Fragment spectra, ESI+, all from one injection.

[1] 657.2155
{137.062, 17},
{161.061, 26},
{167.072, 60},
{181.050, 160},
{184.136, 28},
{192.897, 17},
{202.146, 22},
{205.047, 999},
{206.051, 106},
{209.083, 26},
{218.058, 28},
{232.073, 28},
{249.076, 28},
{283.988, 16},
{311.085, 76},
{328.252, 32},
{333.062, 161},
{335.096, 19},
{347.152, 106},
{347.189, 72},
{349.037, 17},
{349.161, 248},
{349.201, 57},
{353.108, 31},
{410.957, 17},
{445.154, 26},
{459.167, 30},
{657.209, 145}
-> Not annotated. Retention 3.0 min.

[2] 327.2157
{59.050, 999} C3H7O+,
{71.049, 262} C4H7O+,
{81.070, 179} C6H9+,
{83.049, 174} C5H7O+,
{85.065, 212} C5H9O+,
{93.070, 230} C7H9+,
{95.049, 210} C6H7O+,
{95.085, 304} C7H11+,
{97.065, 135} C6H9O+,
{97.101, 198} C7H13+,
{99.044, 332} C5H7O2+,
{99.080, 117} C6H11O+,
{105.070, 135} C8H9+,
{107.086, 544} C8H11+,
{109.065, 251} C7H9O+,
{111.082, 114} C7H11O+,
{119.086, 126} C9H11+,
{123.080, 224},
{125.060, 169} C7H9O2+,
{125.096, 556},
{127.075, 218} C7H11O2+,
{133.101, 133} C10H13+ (loss of C8H18O5),
{135.080, 146} C9H11O+ (loss of C9H20O4),
{143.107, 300} C8H15O2+ (loss of C10H16O3),
{149.096, 111} C10H13O+ (loss of C8H18O4),
{153.091, 138} C9H13O2+ (loss of C9H18O3),
{181.086, 129} C10H13O3+ (loss of C8H18O2),
{293.178, 119}
-> Ion C18H31O5+, likely [M+H]+ of C18H30O5; structure open. Confidence 0.84. Retention 3.0 min.

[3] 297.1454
{81.070, 173} C6H9+,
{93.070, 99} C7H9+,
{95.085, 108} C7H11+,
{99.044, 189} C5H7O2+ (loss of C14H14O),
{107.049, 885} C7H7O+ (loss of C12H14O2),
{107.085, 102} C8H11+ (loss of C11H10O3),
{109.065, 147} C7H9O+ (loss of C12H12O2),
{109.101, 145} C8H13+ (loss of C11H8O3),
{123.080, 121},
{125.096, 106},
{131.049, 310} C9H7O+ (loss of C10H14O2),
{132.058, 156},
{133.065, 452} C9H9O+ (loss of C10H12O2),
{147.081, 102} C10H11O+ (loss of C9H10O2),
{161.096, 196} C11H13O+ (loss of C8H8O2),
{181.086, 141} C10H13O3+ (loss of C9H8),
{193.159, 196},
{199.078, 151},
{211.075, 999} C14H11O2+ (loss of C5H10O),
{212.079, 191},
{225.091, 459} C15H13O2+ (loss of C4H8O),
{237.091, 309} C16H13O2+ (loss of C3H8O),
{241.086, 206} C15H13O3+ (loss of C4H8),
{263.132, 194},
{278.109, 104},
{279.136, 642} C19H19O2+ (loss of H2O),
{280.140, 176},
{281.138, 134}
-> Ion C19H21O3+, likely [M+H]+ of C19H20O3; structure open. Confidence 0.94. Retention 3.0 min.
Chance of each structure for C19H20O3 [M+H]+: Acerogenin L, O=C1CCCCc2ccc(cc2)Oc2cc(ccc2O)CC1, p=6%; Oc1ccc2cc1Oc1ccc(cc1)CCC(O)CCC=C2 (in silico), p=4%; something else, p=90%

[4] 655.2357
{60.045, 16},
{89.060, 10},
{137.061, 17},
{175.038, 10},
{177.056, 10},
{181.051, 39},
{205.047, 999} C9H10NaO4+,
{206.051, 71},
{209.768, 10},
{218.055, 74},
{232.070, 188},
{245.082, 65} C14H13O4+,
{249.077, 71} C13H13O5+,
{311.086, 11},
{333.067, 11},
{346.263, 20},
{415.136, 147},
{416.144, 18},
{429.152, 136},
{430.164, 43},
{459.170, 20},
{517.897, 12},
{562.845, 11},
{579.938, 12},
{655.236, 201} precursor
-> Ion C32H40NaO13+, likely [M+Na]+ of C32H40O13; structure open. Confidence 0.98. Retention 3.0 min.
Chance of each structure for C32H40O13 [M+Na]+: COc1cc(C(O)C(CO)Oc2c(OC)cc(C(O)C(CO)Oc3c(OC)cc(C=CCO)cc3OC)cc2OC)ccc1O (in silico), p=8%; COc1cc(C(O)C(CO)Oc2c(OC)cc(C=CCO)cc2OC)ccc1OC(CO)C(O)c1cc(OC)c(O)c(OC)c1 (in silico), p=3%; something else, p=89%

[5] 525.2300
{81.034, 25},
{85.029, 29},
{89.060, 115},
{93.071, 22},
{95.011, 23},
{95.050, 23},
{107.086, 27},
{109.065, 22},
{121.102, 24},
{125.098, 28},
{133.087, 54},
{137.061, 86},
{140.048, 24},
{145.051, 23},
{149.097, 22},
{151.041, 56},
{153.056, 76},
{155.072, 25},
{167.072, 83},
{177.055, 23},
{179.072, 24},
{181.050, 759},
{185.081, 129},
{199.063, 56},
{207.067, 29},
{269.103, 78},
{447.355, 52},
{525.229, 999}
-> No confident match or formula. Retention 3.0 min.

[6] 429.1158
{81.070, 59} C6H9+,
{95.049, 67} C6H7O+,
{95.085, 67} C7H11+,
{97.065, 67} C6H9O+,
{99.044, 127} C5H7O2+,
{107.086, 73} C8H11+,
{109.065, 66} C7H9O+,
{123.080, 92},
{125.060, 60} C7H9O2+,
{125.096, 98},
{127.075, 83} C7H11O2+,
{141.091, 55} C8H13O2+,
{143.107, 55} C8H15O2+,
{149.096, 58} C10H13O+,
{151.075, 79} C9H11O2+,
{153.091, 73} C9H13O2+,
{165.091, 57} C10H13O2+,
{176.044, 136},
{204.039, 575},
{205.047, 62} C9H10NaO4+,
{209.120, 67},
{217.047, 251} C10H10NaO4+,
{218.062, 63},
{219.064, 60},
{231.063, 227} C11H12NaO4+ (loss of C9H10O5),
{248.065, 164},
{401.121, 105} C19H22NaO8+ (loss of CO),
{429.117, 999} precursor
-> Ion C20H22NaO9+, likely [M+Na]+ of C20H22O9; structure open. Confidence 0.94. Retention 3.0 min.
Chance of each structure for C20H22O9 [M+Na]+: COc1cc(C(=O)C(CO)Oc2c(OC)cc(C=O)cc2OC)cc(OC)c1O (in silico), p=13%; something else, p=87%

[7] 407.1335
{81.070, 67} C6H9+,
{95.050, 72} C6H7O+,
{99.044, 64} C5H7O2+,
{109.066, 75} C7H9O+,
{123.044, 94} C7H7O2+,
{125.060, 65} C7H9O2+,
{125.096, 67},
{137.060, 137} C8H9O2+,
{153.055, 132} C8H9O3+,
{155.070, 125} C8H11O3+,
{165.055, 262} C9H9O3+,
{166.062, 70},
{167.072, 110},
{179.073, 64},
{180.078, 247},
{181.050, 879} C9H9O4+,
{182.057, 99},
{183.066, 61} C9H11O4+,
{193.050, 113} C10H9O4+,
{197.081, 62} C10H13O4+,
{207.065, 136} C11H11O4+,
{208.073, 999},
{209.077, 141},
{225.076, 275} C11H13O5+ (loss of C9H10O4),
{226.083, 573},
{227.087, 104},
{251.125, 87},
{389.202, 61}
-> Ion C20H23O9+, likely [M+H]+ of C20H22O9; structure open. Confidence 0.97. Retention 3.0 min.
Chance of each structure for C20H22O9 [M+H]+: COc1cc(C(=O)C(CO)Oc2c(OC)cc(C=O)cc2OC)cc(OC)c1O (in silico), p=13%; something else, p=87%

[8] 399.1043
{81.070, 169} C6H9+,
{83.049, 187} C5H7O+,
{95.050, 235} C6H7O+,
{95.085, 191} C7H11+,
{99.044, 763} C5H7O2+,
{101.060, 166} C5H9O2+,
{109.065, 318} C7H9O+,
{111.045, 180} C6H7O2+,
{123.044, 186} C7H7O2+,
{123.081, 304},
{125.060, 211} C7H9O2+,
{125.096, 201},
{127.075, 573} C7H11O2+,
{135.081, 224} C9H11O+,
{137.060, 164} C8H9O2+,
{137.096, 189} C9H13O+,
{151.039, 170} C8H7O3+,
{153.091, 198} C9H13O2+,
{165.091, 265} C10H13O2+,
{181.050, 415} C9H9O4+,
{183.102, 322} C10H15O3+,
{201.052, 254} C10H10NaO3+ (loss of C9H10O5),
{204.040, 407},
{218.055, 164},
{221.117, 183} C13H17O3+ (loss of C6H3NaO5),
{347.185, 330},
{365.197, 271},
{399.105, 999} precursor
-> Ion C19H20NaO8+, likely [M+Na]+ of C19H20O8; structure open. Confidence 0.96. Retention 3.1 min.

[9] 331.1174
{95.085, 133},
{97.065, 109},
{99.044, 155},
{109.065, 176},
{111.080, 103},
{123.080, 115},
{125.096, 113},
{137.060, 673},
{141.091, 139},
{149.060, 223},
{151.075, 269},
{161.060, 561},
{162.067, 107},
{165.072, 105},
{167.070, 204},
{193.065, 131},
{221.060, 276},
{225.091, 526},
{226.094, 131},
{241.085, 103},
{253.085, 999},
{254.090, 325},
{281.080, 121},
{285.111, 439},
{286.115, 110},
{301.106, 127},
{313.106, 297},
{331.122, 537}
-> No confident match or formula. Retention 3.1 min.

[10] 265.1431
{71.049, 271} C4H7O+ (loss of C11H14O3),
{81.070, 335} C6H9+ (loss of C9H12O4),
{85.065, 403} C5H9O+ (loss of C10H12O3),
{93.070, 426} C7H9+ (loss of C8H12O4),
{95.049, 274} C6H7O+ (loss of C9H14O3),
{95.085, 267} C7H11+ (loss of C8H10O4),
{97.066, 246} C6H9O+ (loss of C9H12O3),
{99.044, 599} C5H7O2+ (loss of C10H14O2),
{105.070, 293} C8H9+ (loss of C7H12O4),
{107.087, 246} C8H11+ (loss of C7H10O4),
{109.065, 389} C7H9O+ (loss of C8H12O3),
{119.086, 273} C9H11+ (loss of C6H10O4),
{121.066, 221},
{121.101, 319} C9H13+ (loss of C6H8O4),
{123.080, 518},
{135.080, 282} C9H11O+ (loss of C6H10O3),
{137.096, 275} C9H13O+ (loss of C6H8O3),
{145.101, 279} C11H13+ (loss of C4H8O4),
{149.098, 222},
{151.076, 263} C9H11O2+ (loss of C6H10O2),
{165.093, 239},
{189.128, 275} C13H17O+ (loss of C2H4O3),
{209.120, 221},
{210.076, 298},
{231.142, 271},
{247.132, 334} C15H19O3+ (loss of H2O),
{249.148, 327},
{265.142, 999} precursor
-> Ion formula C15H21O4+; adduct and structure open. Confidence 1.00. Retention 3.1 min.

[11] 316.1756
{71.049, 324} C4H7O+,
{81.071, 30},
{85.066, 23},
{93.070, 34},
{95.050, 30},
{95.085, 40} C7H11+,
{97.065, 40},
{99.044, 999} C5H7O2+,
{100.047, 69},
{101.060, 54} C5H9O2+,
{107.049, 132} C7H7O+,
{109.065, 31},
{109.102, 26},
{111.080, 32},
{119.087, 22},
{123.080, 41},
{125.060, 34},
{125.096, 49},
{127.075, 33},
{133.065, 38},
{133.103, 22},
{137.096, 46} C9H13O+ (loss of C6H13NO5),
{139.075, 32},
{165.091, 36},
{183.102, 33},
{263.165, 37},
{281.178, 46},
{299.152, 36}
-> Ion C15H26NO6+, likely [M+NH4]+ of C15H22O6; structure open. Confidence 0.97. Retention 3.1 min.

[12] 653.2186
{57.071, 14},
{85.065, 32},
{127.040, 10},
{151.040, 14},
{153.091, 11},
{167.073, 53},
{175.039, 42} C10H7O3+,
{181.049, 74} C9H9O4+,
{183.067, 31},
{191.072, 12},
{205.047, 999} C9H10NaO4+,
{206.050, 115},
{218.058, 40},
{230.057, 13},
{232.070, 79},
{245.080, 32},
{247.120, 13},
{249.074, 19},
{359.116, 16},
{415.137, 73},
{427.143, 39},
{429.152, 63},
{430.161, 12},
{456.150, 12},
{458.163, 13},
{469.879, 11},
{653.220, 231} precursor
-> Ion C32H38NaO13+, likely [M+Na]+ of C32H38O13; structure open. Likely class: Furanoid lignans. Confidence 0.97. Retention 3.1 min.

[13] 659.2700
{81.034, 19},
{107.049, 117} C7H7O+,
{123.045, 12},
{133.065, 42} C9H9O+,
{137.060, 46} C8H9O2+,
{140.048, 26},
{147.082, 10},
{151.041, 11},
{155.070, 51} C8H11O3+,
{167.070, 43} C9H11O3+,
{177.057, 23},
{181.050, 999} C9H9O4+,
{182.053, 100},
{187.114, 28},
{199.063, 65},
{207.067, 18},
{209.081, 49} C11H13O4+,
{233.084, 26},
{281.158, 21},
{325.096, 12},
{343.109, 22},
{415.147, 29}
-> Ion formula C34H43O13+; adduct and structure open. Confidence 0.91. Retention 3.2 min.

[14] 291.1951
{71.049, 150} C4H7O+,
{81.070, 139} C6H9+,
{93.070, 167} C7H9+ (loss of C11H18O3),
{95.049, 131} C6H7O+ (loss of C12H20O2),
{95.086, 170} C7H11+ (loss of C11H16O3),
{99.044, 701} C5H7O2+ (loss of C13H20O),
{105.070, 237} C8H9+ (loss of C10H18O3),
{107.086, 206} C8H11+ (loss of C10H16O3),
{109.065, 161} C7H9O+ (loss of C11H18O2),
{109.101, 264} C8H13+ (loss of C10H14O3),
{119.086, 266} C9H11+ (loss of C9H16O3),
{121.101, 173} C9H13+ (loss of C9H14O3),
{123.081, 156},
{133.101, 320} C10H13+ (loss of C8H14O3),
{135.081, 497} C9H11O+ (loss of C9H16O2),
{137.096, 431} C9H13O+ (loss of C9H14O2),
{145.101, 311} C11H13+ (loss of C7H14O3),
{147.117, 999} C11H15+ (loss of C7H12O3),
{149.096, 140} C10H13O+ (loss of C8H14O2),
{153.091, 138} C9H13O2+ (loss of C9H14O),
{157.101, 139} C12H13+ (loss of C6H14O3),
{163.112, 160} C11H15O+ (loss of C7H12O2),
{173.132, 205} C13H17+ (loss of C5H10O3),
{197.133, 148} C15H17+ (loss of C3H10O3),
{215.143, 393} C15H19O+ (loss of C3H8O2),
{255.174, 155} C18H23O+ (loss of 2 H2O),
{273.184, 312} C18H25O2+ (loss of H2O),
{291.199, 135} precursor
-> Ion formula C18H27O3+; adduct and structure open. Confidence 1.00. Retention 3.2 min.

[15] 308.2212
{71.049, 9},
{81.070, 9},
{93.070, 9},
{95.085, 11} C7H11+,
{99.044, 20} C5H7O2+,
{101.060, 9},
{107.049, 19} C7H7O+,
{107.085, 13} C8H11+,
{109.065, 13} C7H9O+ (loss of C11H21NO2),
{109.101, 8},
{119.085, 9},
{121.101, 11} C9H13+ (loss of C9H17NO3),
{123.081, 12},
{131.049, 11} C9H7O+ (loss of C9H23NO2),
{135.081, 13} C9H11O+ (loss of C9H19NO2),
{145.101, 11} C11H13+ (loss of C7H17NO3),
{147.117, 9},
{163.112, 10} C11H15O+ (loss of C7H15NO2),
{165.091, 9},
{183.102, 9},
{205.122, 11} C13H17O2+ (loss of C5H13NO),
{233.153, 10} C15H21O2+ (loss of C3H9NO),
{262.216, 16} C17H28NO+ (loss of CH2O2),
{273.184, 12} C18H25O2+ (loss of H2O + NH3),
{290.211, 238} C18H28NO2+ (loss of H2O),
{291.158, 9},
{291.217, 50},
{308.221, 999} precursor
-> Ion formula C18H30NO3+; adduct and structure open. Confidence 1.00. Retention 3.2 min.

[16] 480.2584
{85.028, 114} C4H5O2+,
{89.060, 40},
{93.071, 27},
{95.086, 28},
{97.029, 48} C5H5O2+,
{99.044, 48},
{107.049, 999} C7H7O+,
{108.052, 94},
{109.066, 36},
{123.044, 38},
{123.118, 43},
{125.098, 43},
{127.040, 32} C6H7O3+,
{133.065, 71} C9H9O+,
{137.060, 76},
{145.050, 49} C6H9O4+,
{147.081, 73} C10H11O+,
{151.039, 47},
{151.114, 36},
{153.093, 26},
{167.072, 34},
{189.127, 277} C13H17O+,
{190.134, 37},
{227.131, 41},
{245.141, 29},
{283.169, 506} C19H23O2+ (loss of C6H15NO6),
{284.171, 99},
{447.346, 46}
-> C25H34O8, [M+NH4]+: 2-[1,7-bis(4-hydroxyphenyl)heptan-3-yloxy]-6-(hydroxymethyl)oxane-3,4,5-triol or an isomer (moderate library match). OCC1OC(OC(CCCCc2ccc(O)cc2)CCc2ccc(O)cc2)C(O)C(O)C1O. Retention 3.2 min.

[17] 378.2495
{55.055, 65} C4H7+,
{59.050, 999} C3H7O+,
{60.053, 36},
{71.049, 34},
{81.070, 44} C6H9+,
{83.049, 92} C5H7O+,
{83.086, 48} C6H11+,
{85.065, 34},
{93.070, 44} C7H9+,
{95.049, 50} C6H7O+,
{95.086, 57} C7H11+,
{97.065, 41} C6H9O+,
{97.101, 35},
{99.044, 96} C5H7O2+,
{101.060, 82} C5H9O2+,
{107.085, 60} C8H11+,
{109.065, 61} C7H9O+,
{111.080, 46} C7H11O+,
{123.081, 40},
{125.060, 35},
{125.096, 73},
{135.081, 34},
{151.039, 73} C8H7O3+,
{181.049, 81} C9H9O4+ (loss of C9H27NO3),
{189.115, 39},
{207.065, 34},
{209.120, 36},
{343.222, 34}
-> Ion C18H36NO7+, likely [M+NH4]+ of C18H32O7; structure open. Confidence 0.96. Retention 3.2 min.

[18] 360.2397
{55.055, 198} C4H7+,
{59.050, 999} C3H7O+,
{71.049, 384} C4H7O+,
{81.070, 161} C6H9+,
{83.049, 171} C5H7O+,
{83.086, 294} C6H11+,
{85.028, 306} C4H5O2+,
{85.065, 240} C5H9O+,
{93.070, 229} C7H9+,
{95.049, 210} C6H7O+,
{95.085, 192} C7H11+,
{97.065, 220} C6H9O+,
{97.101, 286} C7H13+,
{99.044, 554} C5H7O2+,
{107.086, 497} C8H11+,
{109.065, 221} C7H9O+,
{109.101, 155} C8H13+,
{111.081, 258} C7H11O+,
{123.080, 237},
{125.060, 185} C7H9O2+,
{125.096, 876},
{127.076, 173} C7H11O2+,
{135.081, 185} C9H11O+,
{141.093, 159},
{143.107, 595} C8H15O2+,
{167.070, 238} C9H11O3+ (loss of C9H23NO3),
{289.179, 160} C18H25O3+ (loss of H9NO3),
{307.189, 247} C18H27O4+ (loss of 2 H2O + NH3)
-> Ion C18H34NO6+, likely [M+NH4]+ of C18H30O6; structure open. Confidence 0.96. Retention 3.2 min.

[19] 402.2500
{71.049, 294} C4H7O+,
{85.065, 330} C5H9O+,
{93.070, 362} C7H9+,
{95.049, 282} C6H7O+,
{95.085, 672} C7H11+,
{97.101, 248} C7H13+,
{99.044, 934} C5H7O2+,
{101.060, 260} C5H9O2+,
{107.085, 292} C8H11+,
{109.065, 401} C7H9O+,
{109.101, 242} C8H13+,
{111.082, 269} C7H11O+,
{119.086, 244} C9H11+,
{123.080, 592},
{125.060, 290} C7H9O2+,
{125.096, 453},
{141.091, 272} C8H13O2+,
{151.039, 474} C8H7O3+,
{151.075, 326} C9H11O2+,
{165.091, 599} C10H13O2+,
{178.063, 253},
{181.050, 252} C9H9O4+,
{183.102, 496} C10H15O3+,
{207.065, 999} C11H11O4+ (loss of C9H25NO3),
{267.159, 302} C15H23O4+ (loss of C5H13NO3),
{331.190, 411} C20H27O4+ (loss of H9NO3),
{349.201, 879} C20H29O5+ (loss of 2 H2O + NH3),
{350.204, 249}
-> Ion C20H36NO7+, likely [M+NH4]+ of C20H32O7; structure open. Confidence 0.97. Retention 3.3 min.

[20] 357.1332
{59.050, 241} C3H7O+,
{71.049, 257} C4H7O+,
{81.070, 285} C6H9+,
{93.070, 278} C7H9+,
{95.049, 292} C6H7O+,
{95.085, 266} C7H11+,
{99.044, 546} C5H7O2+,
{107.086, 270} C8H11+,
{109.065, 309} C7H9O+,
{123.081, 319},
{125.060, 286} C7H9O2+,
{125.096, 377},
{137.060, 999} C8H9O2+,
{153.091, 251} C9H13O2+,
{161.059, 318} C10H9O2+ (loss of C10H12O4),
{165.055, 491} C9H9O3+ (loss of C11H12O3),
{165.091, 268} C10H13O2+ (loss of C10H8O4),
{183.101, 410} C10H15O3+ (loss of C10H6O3),
{247.075, 247} C17H11O2+ (loss of C3H10O4),
{261.090, 317} C18H13O2+ (loss of C2H8O4),
{279.100, 262} C18H15O3+ (loss of C2H6O3),
{289.090, 483},
{305.173, 325},
{307.095, 793} C19H15O4+ (loss of CH6O2),
{308.100, 242},
{321.111, 518} C20H17O4+ (loss of 2 H2O),
{323.184, 326},
{339.122, 256} C20H19O5+ (loss of H2O)
-> Ion formula C20H21O6+; adduct and structure open. Confidence 0.94. Retention 3.3 min.

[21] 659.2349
{107.050, 61} C7H7O+,
{123.045, 20},
{137.061, 19},
{161.061, 39},
{167.070, 197} C9H11O3+,
{173.061, 21},
{175.077, 41},
{177.056, 39},
{179.073, 46},
{181.049, 999} C9H9O4+,
{182.053, 87},
{191.073, 40},
{207.068, 67},
{209.081, 126} C11H13O4+,
{217.088, 34},
{219.068, 22},
{221.084, 69},
{225.078, 38},
{233.080, 125} C13H13O4+,
{235.096, 98} C13H15O4+,
{236.103, 18},
{249.079, 42},
{261.077, 18},
{279.090, 69},
{385.133, 36},
{401.131, 43} C14H25O13+,
{415.139, 160} C22H23O8+,
{416.149, 50}
-> Ion C33H39O14+, likely [M+H]+ of C33H38O14; structure open. Likely class: Furanoid lignans. Confidence 0.97. Retention 3.3 min.

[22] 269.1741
{55.055, 160} C4H7+,
{57.034, 269} C3H5O+,
{67.054, 712} C5H7+,
{69.070, 236} C5H9+,
{79.054, 354} C6H7+ (loss of C9H18O4),
{81.070, 999} C6H9+ (loss of C9H16O4),
{83.049, 254} C5H7O+ (loss of C10H18O3),
{83.086, 300} C6H11+ (loss of C9H14O4),
{91.054, 175} C7H7+ (loss of C8H18O4),
{93.070, 901} C7H9+ (loss of C8H16O4),
{95.049, 186} C6H7O+ (loss of C9H18O3),
{95.086, 520} C7H11+ (loss of C8H14O4),
{97.066, 316} C6H9O+ (loss of C9H16O3),
{99.080, 166} C6H11O+ (loss of C9H14O3),
{107.086, 485} C8H11+ (loss of C7H14O4),
{109.065, 178} C7H9O+ (loss of C8H16O3),
{109.101, 200} C8H13+ (loss of C7H12O4),
{111.080, 211} C7H11O+ (loss of C8H14O3),
{121.101, 295} C9H13+ (loss of C6H12O4),
{125.060, 206} C7H9O2+ (loss of C8H16O2),
{131.086, 218} C10H11+ (loss of C5H14O4),
{133.103, 287},
{135.117, 162} C10H15+ (loss of C5H10O4),
{149.133, 527} C11H17+ (loss of C4H8O4),
{159.117, 526} C12H15+ (loss of C3H10O4),
{177.127, 277} C12H17O+ (loss of C3H8O3),
{209.117, 205} C12H17O3+ (loss of C3H8O),
{269.174, 706} precursor
-> Ion formula C15H25O4+; adduct and structure open. Confidence 1.00. Retention 3.4 min.

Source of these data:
Sample origin: Homo sapiens
Acquired on: Q Exactive
Study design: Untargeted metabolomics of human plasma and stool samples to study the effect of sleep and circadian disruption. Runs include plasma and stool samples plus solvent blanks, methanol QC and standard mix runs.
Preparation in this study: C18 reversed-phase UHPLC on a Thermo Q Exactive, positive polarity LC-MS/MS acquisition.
Method: C18 RP-UHPLC, positive mode, Q Exactive
Material: feces
Title: ONR HumanStudy
